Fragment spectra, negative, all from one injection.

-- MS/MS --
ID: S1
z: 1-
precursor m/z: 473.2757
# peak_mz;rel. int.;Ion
59.0138;711;C2H3O2-
71.0138;784;C3H3O2-
72.9930;50;C2HO3-
85.0296;54;C4H5O2-
87.0087;41;C3H3O3-
89.0244;769;C3H5O3-
101.0244;245;C4H5O3-
113.0247;177;C5H5O3-
113.0972;123;C7H13O-
119.0349;128;C4H7O4-
143.0349;56;C6H7O4-
161.0454;79;C6H9O5-
179.0561;188;C6H11O6-
277.2162;49;
293.2122;999;C18H29O3-
294.2157;49;
315.1945;36;
429.3752;48;
Assignment: C24H41O9-; most likely C24H42O9 as [M-H]-. No structure assigned. Likely class: Fatty Acyls. Energy setting: 27.5.

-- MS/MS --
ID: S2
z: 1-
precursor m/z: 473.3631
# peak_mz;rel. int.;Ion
59.0138;12;C2H3O2-
61.9881;6;
71.0502;20;C4H7O-
162.8385;5;
164.8361;8;
409.3472;10;
411.3257;9;
413.3427;52;C28H45O2- loss of C2H4O2
414.3470;5;
473.3632;999;precursor
Assignment: Ion formula C30H49O4-; adduct and structure open. Likely class: Prenol lipids. Energy setting: 27.5.

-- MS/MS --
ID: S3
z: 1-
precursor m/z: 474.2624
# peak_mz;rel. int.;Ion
70.0508;24;
78.9591;999;O3P-
96.9696;72;H2O4P-
140.0119;46;C2H7NO4P-
152.9958;171;C3H6O5P-
171.0063;178;C3H8O6P-
196.0378;87;C5H11NO5P-
214.0487;24;
277.2170;636;
278.2215;35;
474.2624;827;precursor
Assignment: lysophosphatidylethanolamine; LPE 18:3; C23H42NO7P; [M-H]-. Energy setting: 27.5.

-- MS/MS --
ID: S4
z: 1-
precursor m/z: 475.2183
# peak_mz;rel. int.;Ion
59.0138;211;C2H3O2-
71.0138;49;C3H3O2-
89.0243;27;
101.0245;48;C4H5O3-
177.1284;67;C12H17O-
195.1389;999;C12H19O2-
196.1422;32;
211.1334;26;
239.1288;107;C13H19O4-
253.0926;57;
475.2174;835;precursor
Assignment: C22H35O11-; most likely C22H36O11 as [M-H]-. No structure assigned. Energy setting: 27.5.

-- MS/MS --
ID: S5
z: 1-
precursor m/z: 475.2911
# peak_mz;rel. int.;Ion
57.0344;9;
59.0138;337;C2H3O2-
61.9882;10;
71.0138;160;C3H3O2-
72.9930;11;
73.0296;13;
83.0138;14;C4H3O2-
85.0295;42;C4H5O2-
89.0245;89;C3H5O3-
95.0140;12;
101.0245;92;C4H5O3-
113.0245;48;C5H5O3-
119.0350;32;C4H7O4-
295.2277;108;
297.2431;42;
313.2386;74;C18H33O4-
415.2321;21;
475.2910;999;precursor
Assignment: C24H43O9-; most likely C24H44O9 as [M-H]-. No structure assigned. Likely class: Fatty Acyls. Energy setting: 27.5.
Candidates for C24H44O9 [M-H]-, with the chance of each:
  CCCCCC(OC1OC(CO)C(O)C(O)C1O)C(O)CC=CCCCCCCCC(=O)O (in silico) 11%
  other 89%

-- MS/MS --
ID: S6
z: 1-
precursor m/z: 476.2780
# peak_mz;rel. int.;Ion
78.9590;999;O3P-
96.9696;62;H2O4P-
140.0120;38;
152.9958;165;C3H6O5P-
171.0063;176;C3H8O6P-
196.0375;54;
279.2326;569;
280.2354;30;
476.2779;817;precursor
Assignment: LPE 18:2, C23H44NO7P, [M-H]-; lysophosphatidylethanolamine by its class-specific fragments. Energy setting: 27.5.

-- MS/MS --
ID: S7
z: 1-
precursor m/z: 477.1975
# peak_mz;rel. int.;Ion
59.0138;999;C2H3O2-
61.9883;129;
71.0138;232;C3H3O2-
73.0294;95;C3H5O2-
83.0138;35;
85.0296;65;C4H5O2-
89.0244;134;C3H5O3-
101.0243;146;C4H5O3-
113.0244;78;C5H5O3-
119.0348;60;C4H7O4-
253.0979;45;
255.1122;35;
271.1083;64;
415.1968;31;
417.2461;33;
433.1583;187;
433.2072;618;
434.2109;36;
Assignment: Ion formula C21H33O12-; adduct and structure open. Energy setting: 27.5.

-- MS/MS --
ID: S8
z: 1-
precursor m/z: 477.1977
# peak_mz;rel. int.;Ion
59.0138;268;C2H3O2-
61.9883;104;
69.0345;38;C4H5O-
71.0139;108;C3H3O2-
73.0296;42;C3H5O2-
85.0295;37;C4H5O2-
89.0244;69;C3H5O3-
97.0297;27;
101.0243;67;C4H5O3-
113.0243;35;
127.0765;45;C7H11O2-
171.0659;35;
179.1077;66;C11H15O2-
197.1182;894;C11H17O3-
198.1212;30;
241.1081;97;C12H17O5-
433.2080;100;C20H33O10- loss of CO2
477.1967;999;precursor
Assignment: Ion formula C21H33O12-; adduct and structure open. Energy setting: 27.5.

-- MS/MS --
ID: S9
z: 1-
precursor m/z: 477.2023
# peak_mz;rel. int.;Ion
83.0251;159;C3H3N2O-
84.0091;108;C3H2NO2-
88.9882;95;C2HO4-
96.0090;85;C4H2NO2-
96.9601;456;HO4S-
98.0248;120;C4H4NO2-
110.0248;107;C5H4NO2-
130.0873;480;C6H12NO2-
138.0925;183;C8H12NO-
147.0598;85;C5H11N2OS-
169.0980;98;C8H13N2O2-
187.0549;158;
205.0981;64;C11H13N2O2-
223.1093;99;C11H15N2O3-
267.0985;999;C12H15N2O5-
311.1245;139;
415.1654;577;
459.1915;336;
Assignment: C19H33N4O8S-; most likely C19H34N4O8S as [M-H]-. No structure assigned. Energy setting: 27.5.

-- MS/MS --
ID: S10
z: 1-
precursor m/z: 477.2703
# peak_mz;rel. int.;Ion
59.0138;999;C2H3O2-
71.0138;237;C3H3O2-
73.0294;53;C3H5O2-
83.0139;27;
85.0295;99;C4H5O2-
89.0244;158;C3H5O3-
99.0088;25;
101.0244;210;C4H5O3-
113.0245;104;C5H5O3-
119.0350;79;C4H7O4-
143.0351;29;
159.0302;21;
161.0455;191;C6H9O5-
179.0558;62;C6H11O6-
255.1966;21;
417.2491;443;
418.2545;35;
477.2751;21;precursor
Assignment: Ion formula C23H41O10-; adduct and structure open. Likely class: Prenol lipids. Energy setting: 27.5.

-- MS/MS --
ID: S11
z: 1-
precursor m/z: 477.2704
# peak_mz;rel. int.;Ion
59.0138;999;C2H3O2-
61.9883;49;
71.0138;239;C3H3O2-
73.0295;33;
85.0295;65;C4H5O2-
89.0244;190;C3H5O3-
95.0141;20;
101.0244;145;C4H5O3-
113.0245;95;C5H5O3-
119.0351;86;C4H7O4-
143.0354;27;
161.0453;77;C6H9O5-
179.0561;51;C6H11O6-
417.2495;222;C21H37O8- loss of C2H4O2
Assignment: Ion formula C23H41O10-; adduct and structure open. Likely class: Prenol lipids. Energy setting: 27.5.

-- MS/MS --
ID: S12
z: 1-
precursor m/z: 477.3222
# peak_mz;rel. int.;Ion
137.0972;92;C9H13O-
155.1078;999;C9H15O2-
156.1109;30;
171.1029;165;C9H15O3-
181.0867;26;
199.0975;486;C10H15O4-
217.1080;760;C10H17O5-
218.1111;23;
277.2172;328;C18H29O2-
477.3201;292;precursor
Assignment: Ion formula C28H45O6-; adduct and structure open. Likely class: Fatty Acyls. Energy setting: 27.5.

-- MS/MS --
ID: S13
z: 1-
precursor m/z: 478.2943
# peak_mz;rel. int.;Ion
78.9591;999;O3P-
96.9697;82;H2O4P-
152.9959;184;C3H6O5P-
171.0064;190;C3H8O6P-
478.2939;686;precursor
Assignment: C23H45NO7P-; most likely C23H46NO7P as [M-H]-. No structure assigned. Likely class: Glycerophospholipids. Energy setting: 27.5.
Candidates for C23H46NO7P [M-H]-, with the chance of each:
  GP-NAE 18:1, CCCCCCCCC=CCCCCCCCC(=O)NCCOP(=O)(O)OCC(O)CO 49%
  CCCCCCCCC=CCCCCCCCC(=O)C(CN)OP(=O)(O)OCC(O)CO 8%
  other 43%

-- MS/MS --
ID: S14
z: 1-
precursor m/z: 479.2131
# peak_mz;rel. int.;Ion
59.0138;45;C2H3O2-
71.0139;26;C3H3O2-
89.0244;17;C3H5O3-
97.0293;32;C5H5O2-
97.0657;14;
99.0088;130;C4H3O3-
101.0244;26;C4H5O3-
125.0972;40;C8H13O-
163.1129;66;C11H15O-
171.1028;34;C9H15O3-
181.1234;151;C11H17O2-
199.1339;105;C11H19O3-
207.1026;254;C12H15O3-
225.1131;410;C12H17O4-
243.1236;270;C12H19O5-
244.1274;14;
253.0931;15;
479.2127;999;precursor
Assignment: C21H35O12-; most likely C21H36O12 as [M-H]-. No structure assigned. Energy setting: 27.5.

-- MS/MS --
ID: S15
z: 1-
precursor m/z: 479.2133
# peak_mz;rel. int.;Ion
57.0345;85;C3H5O-
59.0138;223;C2H3O2-
61.9883;143;
71.0138;84;C3H3O2-
73.0295;24;
78.9589;44;
85.0294;37;
89.0243;32;
101.0245;37;
103.0401;999;C4H7O3-
113.0245;37;
143.1080;25;
152.9957;32;
161.0456;22;
211.1347;32;
419.2636;55;
Assignment: Ion formula C21H35O12-; adduct and structure open. Energy setting: 27.5.

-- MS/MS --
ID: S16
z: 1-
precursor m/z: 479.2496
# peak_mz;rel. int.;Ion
59.0138;999;C2H3O2-
87.0451;81;C4H7O2-
Assignment: Ion formula C22H39O11-; adduct and structure open. Energy setting: 27.5.

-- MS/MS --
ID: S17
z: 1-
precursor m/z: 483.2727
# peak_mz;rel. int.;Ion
78.9591;162;O3P-
152.9959;311;C3H6O5P-
227.0326;41;C6H12O7P-
255.2329;999;C16H31O2-
256.2360;39;
483.2729;650;precursor
Assignment: Level 3: LPG 16:0 | C22H45O9P | [M-H]-. Energy setting: 27.5.

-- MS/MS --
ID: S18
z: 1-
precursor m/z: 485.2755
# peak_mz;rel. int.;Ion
59.0138;999;C2H3O2-
71.0138;63;C3H3O2-
89.0245;132;C3H5O3-
99.0088;53;C4H3O3-
117.0194;130;C4H5O4-
Assignment: Formula C25H42O9 ([M-H]-), rings plus double bonds: 5. No structure assigned. Energy setting: 27.5.

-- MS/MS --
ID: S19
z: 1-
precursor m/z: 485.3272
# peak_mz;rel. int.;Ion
59.0138;147;C2H3O2-
61.9882;19;
71.0502;541;C4H7O-
119.0502;17;
163.0403;22;C9H7O3-
351.2697;59;C25H35O-
371.2590;129;
372.2610;14;
403.2991;13;
405.3167;18;
437.3045;30;
439.3210;25;
467.3154;15;
485.3273;999;precursor
Assignment: Ion formula C30H45O5-; adduct and structure open. Energy setting: 27.5.

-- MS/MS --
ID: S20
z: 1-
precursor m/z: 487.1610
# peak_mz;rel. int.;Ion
59.0138;334;C2H3O2-
71.0138;452;C3H3O2-
87.0088;999;C3H3O3-
115.0038;340;C4H3O4-
133.0143;160;C4H5O5-
186.0685;355;C12H10O2-•
187.0765;161;C12H11O2-
200.0478;120;C12H8O3-•
201.0558;152;C12H9O3-
201.0920;164;C13H13O2-
211.0770;119;C14H11O2-
214.0635;749;C13H10O3-•
215.0710;467;
229.0867;549;C14H13O3-
230.0942;126;
274.0854;105;C15H14O5-•
311.1284;193;
371.1493;369;
Assignment: C25H27O10-; most likely C25H28O10 as [M-H]-. No structure assigned. Energy setting: 27.5.

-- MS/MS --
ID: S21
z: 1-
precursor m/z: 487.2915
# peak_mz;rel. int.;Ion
59.0138;999;C2H3O2-
70.0291;45;
71.0138;81;C3H3O2-
75.0089;29;
89.0245;151;C3H5O3-
99.0090;56;C4H3O3-
117.0195;129;C4H5O4-
139.1128;37;
211.1343;147;C12H19O3-
425.3469;20;
441.3372;39;
443.3552;34;
469.3312;116;
Assignment: Ion formula probably C25H43O9-. Energy setting: 27.5.

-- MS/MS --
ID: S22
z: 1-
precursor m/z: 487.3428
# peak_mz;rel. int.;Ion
59.0137;5;
61.9882;5;
71.0502;154;C4H7O-
96.9601;6;
133.0298;5;
135.0453;16;C8H7O2-
179.0354;8;C9H7O4-
309.2068;5;
353.2848;13;
373.2749;46;C24H37O3-
397.2740;9;
409.3104;10;
487.3428;999;precursor
Assignment: Ion formula C30H47O5-; adduct and structure open. Likely class: Steroids and steroid derivatives. Energy setting: 27.5.

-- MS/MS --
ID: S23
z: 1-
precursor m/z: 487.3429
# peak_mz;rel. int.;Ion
58.0060;6;
71.0501;16;C4H7O-
369.2810;5;
393.3185;7;C28H41O- loss of C2H6O4
421.3104;5;
423.3267;10;C29H43O2- loss of CH2O2 + H2O
427.3217;12;C28H43O3- loss of C2H4O2
437.3052;12;
439.3259;5;
443.3522;8;
467.3169;27;
469.3322;139;C30H45O4- loss of H2O
469.3991;7;
470.3376;11;
487.3429;999;precursor
Assignment: Ion formula C30H47O5-; adduct and structure open. Likely class: Prenol lipids. Energy setting: 27.5.

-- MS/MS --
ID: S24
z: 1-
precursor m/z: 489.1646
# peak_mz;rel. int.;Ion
59.0138;999;C2H3O2-
71.0138;72;C3H3O2-
78.9858;30;
79.9573;60;
80.9652;345;HO3S-
85.0295;26;
94.9809;95;CH3O3S-
96.9602;28;
101.0246;38;
125.0241;23;
148.9914;38;
152.9860;33;
164.9863;74;C4H5O5S-
171.1024;31;
225.0072;129;C6H9O7S-
299.0444;26;
471.1540;316;
489.1642;642;precursor
Assignment: C18H33O13S-; most likely C18H34O13S as [M-H]-. No structure assigned. Energy setting: 27.5.

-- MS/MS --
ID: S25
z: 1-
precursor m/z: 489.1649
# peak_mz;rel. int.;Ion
59.0138;933;C2H3O2-
71.0138;96;C3H3O2-
78.9859;39;CH3O2S-
79.9573;75;
80.9652;492;HO3S-
89.0243;38;C3H5O3-
94.9808;122;CH3O3S-
101.0243;46;C4H5O3-
134.9756;38;C3H3O4S-
148.9911;53;C4H5O4S-
152.9862;53;C3H5O5S-
164.9862;104;C4H5O5S-
171.1023;46;C9H15O3-
225.0074;192;C6H9O7S-
299.0441;38;
451.2195;82;
471.1539;491;
489.1644;999;precursor
Assignment: C18H33O13S-; most likely C18H34O13S as [M-H]-. No structure assigned. Energy setting: 27.5.

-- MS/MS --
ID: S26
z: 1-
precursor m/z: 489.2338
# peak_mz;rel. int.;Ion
59.0138;999;C2H3O2-
153.0920;38;
225.1493;71;C13H21O3-
369.1918;81;C19H29O7-
429.2127;105;
Assignment: Ion formula C23H37O11-; adduct and structure open. Energy setting: 27.5.

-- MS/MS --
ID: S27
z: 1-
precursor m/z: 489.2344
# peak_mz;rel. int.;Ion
57.0345;78;C3H5O-
59.0138;999;C2H3O2-
71.0138;681;C3H3O2-
73.0295;157;C3H5O2-
83.0139;84;C4H3O2-
85.0295;423;C4H5O2-
87.0088;72;C3H3O3-
89.0245;208;C3H5O3-
95.0138;107;C5H3O2-
96.9601;322;
97.0294;87;C5H5O2-
99.0088;148;C4H3O3-
101.0244;258;C4H5O3-
113.0245;588;C5H5O3-
149.0456;100;C5H9O5-
161.0454;163;C6H9O5-
429.2123;360;
447.2230;705;
Assignment: Ion formula C23H37O11-; adduct and structure open. Energy setting: 27.5.

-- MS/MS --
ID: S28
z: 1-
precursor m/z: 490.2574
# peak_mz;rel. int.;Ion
78.9590;999;O3P-
96.9696;77;H2O4P-
152.9958;182;C3H6O5P-
171.0064;191;C3H8O6P-
490.2574;659;precursor
Assignment: C23H41NO8P-; most likely C23H42NO8P as [M-H]-. No structure assigned. Likely class: Glycerophospholipids. Energy setting: 27.5.

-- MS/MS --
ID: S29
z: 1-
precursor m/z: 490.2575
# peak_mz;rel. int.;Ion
59.0139;36;
61.9882;28;
78.9590;999;O3P-
96.9695;81;H2O4P-
152.9957;223;C3H6O5P-
171.0063;235;C3H8O6P-
174.0558;22;
195.1387;38;
203.0954;20;
214.0474;29;
223.1338;36;
246.1138;26;
247.1219;24;
293.2120;440;
294.2151;24;
392.1846;47;C17H31NO7P- loss of C6H10O
490.2572;928;precursor
Assignment: C23H41NO8P-; most likely C23H42NO8P as [M-H]-. No structure assigned. Likely class: Glycerophospholipids. Energy setting: 27.5.

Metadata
Study organism: Boehmeria nivea
Mass spectrometer: Q Exactive
Study: Reference metabolome of Boehmeria nivea, several tissues, redundant spectra removed
